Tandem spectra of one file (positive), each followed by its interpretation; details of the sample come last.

{"id": 1, "prec_mz": 591.3586, "z": "1+", "data": [[73.065,20],[87.044,127,"C4H7O2+"],[89.060,1000,"C4H9O2+"],[131.070,34,"C6H11O3+"],[133.086,502,"C6H13O3+"],[177.112,102,"C8H17O4+"]]}
[M+H]+, C26H54O14, OCCOCCOCCOCCOCCOCCOCCOCCOCCOCCOCCOCCOCCO, HO-PEG13-OH [level 2]. RT = 2.8 min

{"id": 2, "prec_mz": 227.1642, "z": "1+", "data": [[69.034,152,"C4H5O+ (loss of C9H18O2)"],[71.050,51,"C4H7O+ (loss of C9H16O2)"],[109.101,94,"C8H13+ (loss of C5H10O3)"],[123.081,53,"C8H11O+ (loss of C5H12O2)"],[125.096,1000,"C8H13O+ (loss of C5H10O2)"],[151.112,125,"C10H15O+ (loss of C3H8O2)"],[155.070,53,"C8H11O3+ (loss of C5H12)"],[191.143,53,"C13H19O+ (loss of 2 H2O)"],[209.154,132,"C13H21O2+ (loss of H2O)"],[227.164,65,"precursor"]]}
Ion formula C13H23O3+; adduct and structure open. Estimated probability 1.00. RT = 2.8 min

{"id": 3, "prec_mz": 636.4164, "z": "1+", "data": [[87.044,142,"C4H7O2+"],[89.060,1000,"C4H9O2+"],[107.070,24],[131.071,41,"C6H11O3+"],[133.086,649,"C6H13O3+"],[175.098,33],[177.112,189,"C8H17O4+"],[221.139,29],[591.357,26],[636.413,26,"precursor"]]}
Ion C28H62NO14+, likely [M+NH4]+ of C28H58O14; structure open. Likely class: Organooxygen compounds. Estimated probability 0.94. RT = 2.8 min.
Structure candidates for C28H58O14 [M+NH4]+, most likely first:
CCOCCOCCOCCOCCOCCOCCOCCOCCOCCOCCOCCOCCOCCO: 0.19
OCCOCCOCCOCCOCCOCCOCCCCOCCOCCOCCOCCOCCOCCO (in silico): 0.13
something else: 0.68

{"id": 4, "prec_mz": 652.4116, "z": "1+", "data": [[73.065,21,"C4H9O+"],[87.044,139,"C4H7O2+"],[89.060,1000,"C4H9O2+"],[107.070,21],[131.070,33,"C6H11O3+"],[133.086,550,"C6H13O3+"],[175.096,21,"C8H15O4+"],[177.112,134,"C8H17O4+"]]}
Level 3: C28H58O15 | [M+NH4]+ | HO-PEG14-OH or isomer | OCCOCCOCCOCCOCCOCCOCCOCCOCCOCCOCCOCCOCCOCCO. RT = 2.8 min

{"id": 5, "prec_mz": 295.1329, "z": "1+", "data": [[107.049,374,"C7H7O+ (loss of C12H12O2)"],[121.065,107,"C8H9O+ (loss of C11H10O2)"],[131.049,189,"C9H7O+ (loss of C10H12O2)"],[133.065,550,"C9H9O+ (loss of C10H10O2)"],[135.080,182,"C9H11O+ (loss of C10H8O2)"],[145.065,169,"C10H9O+ (loss of C9H10O2)"],[151.075,183,"C9H11O2+ (loss of C10H8O)"],[163.075,1000,"C10H11O2+ (loss of C9H8O)"],[209.117,383],[277.121,117]]}
Ion formula probably C19H19O3+. Estimated probability 0.56. RT = 2.8 min

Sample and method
Organism: Homo sapiens
MS platform: Q Exactive
Method: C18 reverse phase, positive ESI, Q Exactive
Material: feces swab
Extract: ethanol-water (9:1)
Treatment: bacteriophage therapy with antibiotics
Clinical group: Staphylococcus aureus device infection
Time: day 9
Study: Bacteriophage
Accession: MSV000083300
